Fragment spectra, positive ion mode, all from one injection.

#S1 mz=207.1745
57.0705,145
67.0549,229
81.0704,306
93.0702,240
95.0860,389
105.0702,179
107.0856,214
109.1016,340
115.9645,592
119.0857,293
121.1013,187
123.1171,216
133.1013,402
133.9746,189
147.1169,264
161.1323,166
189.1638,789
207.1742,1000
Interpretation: The ion is C14H23O+. tR 588 s.
Peaks:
- 57.0705 C4H9+
- 67.0549 C5H7+
- 81.0704 C6H9+
- 93.0702 C7H9+
- 95.0860 C7H11+
- 105.0702 C8H9+
- 107.0856 C8H11+
- 109.1016 C8H13+
- 119.0857 C9H11+
- 121.1013 C9H13+
- 123.1171 C9H15+
- 133.1013 C10H13+
- 147.1169 C11H15+
- 161.1323 C12H17+
- 189.1638 C14H21+
- 207.1742 precursor

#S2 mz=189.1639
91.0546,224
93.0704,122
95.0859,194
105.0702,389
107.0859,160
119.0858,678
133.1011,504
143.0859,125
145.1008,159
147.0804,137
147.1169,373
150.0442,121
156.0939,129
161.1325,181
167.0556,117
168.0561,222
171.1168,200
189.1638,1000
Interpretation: The ion is C14H21+. tR 589 s.
Peaks:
- 91.0546 C7H7+
- 93.0704 C7H9+
- 95.0859 C7H11+
- 105.0702 C8H9+
- 107.0859 C8H11+
- 119.0858 C9H11+
- 133.1011 C10H13+
- 145.1008 C11H13+
- 147.1169 C11H15+
- 161.1325 C12H17+
- 189.1638 precursor

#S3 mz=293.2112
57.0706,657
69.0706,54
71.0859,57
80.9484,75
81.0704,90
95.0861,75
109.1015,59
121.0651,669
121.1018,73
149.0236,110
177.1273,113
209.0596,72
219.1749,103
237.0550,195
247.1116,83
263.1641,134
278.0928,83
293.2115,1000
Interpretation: The ion is C18H29O3+. tR 598 s.
Peaks:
- 57.0706 C4H9+
- 69.0706 C5H9+
- 71.0859 C5H11+
- 81.0704 C6H9+
- 95.0861 C7H11+
- 109.1015 C8H13+
- 121.0651 C8H9O+
- 121.1018 C9H13+
- 177.1273 C12H17O+
- 219.1749 C15H23O+
- 293.2115 precursor

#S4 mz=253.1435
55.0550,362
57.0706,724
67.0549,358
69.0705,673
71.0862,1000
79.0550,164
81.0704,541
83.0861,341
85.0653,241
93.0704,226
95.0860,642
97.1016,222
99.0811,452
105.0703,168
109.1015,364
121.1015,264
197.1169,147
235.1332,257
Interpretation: The ion is C14H21O4+. This ion alone may not settle the call. tR 600 s.
Peaks:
- 55.0550 C4H7+
- 57.0706 C4H9+
- 67.0549 C5H7+
- 69.0705 C5H9+
- 71.0862 C5H11+
- 79.0550 C6H7+
- 81.0704 C6H9+
- 83.0861 C6H11+
- 85.0653 C5H9O+
- 93.0704 C7H9+
- 95.0860 C7H11+
- 97.1016 C7H13+
- 99.0811 C6H11O+
- 105.0703 C8H9+
- 109.1015 C8H13+
- 121.1015 C9H13+
- 235.1332 C14H19O3+

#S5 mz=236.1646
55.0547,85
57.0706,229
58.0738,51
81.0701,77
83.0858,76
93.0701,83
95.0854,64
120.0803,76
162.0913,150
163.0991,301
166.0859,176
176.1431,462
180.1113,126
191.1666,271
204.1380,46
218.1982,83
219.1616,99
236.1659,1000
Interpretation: The ion is C14H22NO2+. tR 609 s.
Structure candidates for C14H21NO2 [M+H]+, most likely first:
- 2,6-ditert-butyl-4-nitrosophenol, CC(C)(C)c1cc(N=O)cc(C(C)(C)C)c1O, p=30%
- not listed, p=70%
Peaks:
- 55.0547 C4H7+
- 57.0706 C4H9+
- 81.0701 C6H9+
- 83.0858 C6H11+
- 93.0701 C7H9+
- 95.0854 C7H11+
- 120.0803 C8H10N+
- 162.0913 C10H12NO+
- 163.0991 C10H13NO+•
- 166.0859 C9H12NO2+
- 176.1431 C12H18N+
- 191.1666 C13H21N+•
- 219.1616 C14H21NO+•
- 236.1659 precursor

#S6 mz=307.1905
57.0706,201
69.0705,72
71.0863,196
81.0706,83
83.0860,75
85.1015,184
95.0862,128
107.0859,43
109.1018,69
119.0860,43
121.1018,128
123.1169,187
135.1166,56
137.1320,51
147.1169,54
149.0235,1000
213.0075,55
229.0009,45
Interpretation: Ion C18H27O4+, likely [M+H]+ of C18H26O4; structure open. Class: Benzene and substituted derivatives. tR 612 s.
Structure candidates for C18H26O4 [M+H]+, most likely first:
- Monoisodecyl phthalate, CC(C)CCCCCCCOC(=O)c1ccccc1C(=O)O, p=10%
- not listed, p=90%
Peaks:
- 57.0706 C4H9+
- 69.0705 C5H9+
- 71.0863 C5H11+
- 81.0706 C6H9+
- 83.0860 C6H11+
- 85.1015 C6H13+
- 95.0862 C7H11+
- 107.0859 C8H11+
- 109.1018 C8H13+
- 119.0860 C9H11+
- 121.1018 C9H13+
- 123.1169 C9H15+
- 135.1166 C10H15+
- 137.1320 C10H17+
- 147.1169 C11H15+
- 149.0235 C8H5O3+

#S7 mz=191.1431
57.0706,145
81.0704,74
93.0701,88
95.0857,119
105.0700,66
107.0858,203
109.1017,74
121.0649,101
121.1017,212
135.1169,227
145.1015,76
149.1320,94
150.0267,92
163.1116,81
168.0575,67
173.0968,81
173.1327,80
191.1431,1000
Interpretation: The ion is C13H19O+. tR 615 s.
Peaks:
- 57.0706 C4H9+
- 81.0704 C6H9+
- 93.0701 C7H9+
- 95.0857 C7H11+
- 105.0700 C8H9+
- 107.0858 C8H11+
- 109.1017 C8H13+
- 121.0649 C8H9O+
- 121.1017 C9H13+
- 135.1169 C10H15+
- 145.1015 C11H13+
- 149.1320 C11H17+
- 163.1116 C11H15O+
- 173.1327 C13H17+
- 191.1431 precursor

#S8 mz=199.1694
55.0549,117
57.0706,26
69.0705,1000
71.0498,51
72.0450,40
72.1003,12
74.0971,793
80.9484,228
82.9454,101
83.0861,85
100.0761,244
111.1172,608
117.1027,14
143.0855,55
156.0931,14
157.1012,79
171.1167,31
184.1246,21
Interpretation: The ion is C12H23O2+. tR 631 s.
Structure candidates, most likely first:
- CC(C)C(=O)OCC(C)(C)C(O)C(C)C as [M+H-H2O]+, p=12%
- [(E)-6-methylhept-4-enyl] 2-methylpropanoate, CC(C)C=CCCCOC(=O)C(C)C as [M+H]+, p=3%
- not listed, p=85%
Peaks:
- 55.0549 C4H7+
- 69.0705 C5H9+
- 71.0498 C4H7O+
- 83.0861 C6H11+
- 111.1172 C8H15+

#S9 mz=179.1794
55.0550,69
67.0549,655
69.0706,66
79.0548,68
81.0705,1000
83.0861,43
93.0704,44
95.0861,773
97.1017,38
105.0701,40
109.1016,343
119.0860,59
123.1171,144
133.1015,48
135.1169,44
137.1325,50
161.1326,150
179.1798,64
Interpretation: The ion is C13H23+. tR 634 s.
Peaks:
- 55.0550 C4H7+
- 67.0549 C5H7+
- 69.0706 C5H9+
- 79.0548 C6H7+
- 81.0705 C6H9+
- 83.0861 C6H11+
- 93.0704 C7H9+
- 95.0861 C7H11+
- 109.1016 C8H13+
- 123.1171 C9H15+
- 135.1169 C10H15+
- 137.1325 C10H17+
- 179.1798 precursor

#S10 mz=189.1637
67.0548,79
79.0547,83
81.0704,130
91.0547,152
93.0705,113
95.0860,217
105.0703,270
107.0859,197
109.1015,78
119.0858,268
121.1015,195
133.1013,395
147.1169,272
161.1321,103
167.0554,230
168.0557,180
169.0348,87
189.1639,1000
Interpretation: The ion is C14H21+. tR 634 s.
Peaks:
- 67.0548 C5H7+
- 79.0547 C6H7+
- 81.0704 C6H9+
- 91.0547 C7H7+
- 93.0705 C7H9+
- 95.0860 C7H11+
- 105.0703 C8H9+
- 107.0859 C8H11+
- 109.1015 C8H13+
- 119.0858 C9H11+
- 121.1015 C9H13+
- 133.1013 C10H13+
- 147.1169 C11H15+
- 161.1321 C12H17+
- 189.1639 precursor

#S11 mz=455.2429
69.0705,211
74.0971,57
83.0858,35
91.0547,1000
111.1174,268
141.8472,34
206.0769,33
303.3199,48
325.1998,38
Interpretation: Ion C27H35O6+, likely [M+H]+ of C27H34O6; structure open. tR 644 s.
Structure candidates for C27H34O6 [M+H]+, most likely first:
- CC(C)C(=O)OCC(C)(C)C(OC(=O)c1ccccc1C(=O)OCc1ccccc1)C(C)C, p=46%
- CCCC(=O)OCC(C)(C)C(OC(=O)c1ccccc1C(=O)OCc1ccccc1)C(C)C, p=3%
- not listed, p=51%
Peaks:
- 69.0705 C5H9+
- 91.0547 C7H7+
- 111.1174 C8H15+

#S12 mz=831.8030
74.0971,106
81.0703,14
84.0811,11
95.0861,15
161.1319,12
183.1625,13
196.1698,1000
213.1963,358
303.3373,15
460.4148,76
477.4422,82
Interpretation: Unassigned. tR 659 s.

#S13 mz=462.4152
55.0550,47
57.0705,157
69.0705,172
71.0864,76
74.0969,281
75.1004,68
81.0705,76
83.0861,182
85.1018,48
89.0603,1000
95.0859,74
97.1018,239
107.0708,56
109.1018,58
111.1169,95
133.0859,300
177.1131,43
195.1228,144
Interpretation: The ion is C26H56NO5+. Class: Organooxygen compounds. tR 684 s.
Peaks:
- 55.0550 C4H7+
- 57.0705 C4H9+
- 69.0705 C5H9+
- 71.0864 C5H11+
- 81.0705 C6H9+
- 83.0861 C6H11+
- 85.1018 C6H13+
- 95.0859 C7H11+
- 97.1018 C7H13+
- 107.0708 C4H11O3+
- 109.1018 C8H13+
- 111.1169 C8H15+
- 195.1228 C8H19O5+

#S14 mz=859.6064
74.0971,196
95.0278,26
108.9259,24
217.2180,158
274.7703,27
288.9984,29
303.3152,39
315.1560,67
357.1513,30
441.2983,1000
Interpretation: The ion is C52H84NaO8+. Class: Benzene and substituted derivatives. tR 703 s.
Peaks:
- 441.2983 C26H42NaO4+

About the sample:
Source given for the study: environmental samples
Mass spectrometer: Q Exactive HF
Preparation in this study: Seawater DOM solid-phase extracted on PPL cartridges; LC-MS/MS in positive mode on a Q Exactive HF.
Method: LC-MS/MS positive mode, Q Exactive HF
Extract: PPL solid-phase extraction
Setting: incubation experiment E1
Material: seawater dissolved organic matter
Title: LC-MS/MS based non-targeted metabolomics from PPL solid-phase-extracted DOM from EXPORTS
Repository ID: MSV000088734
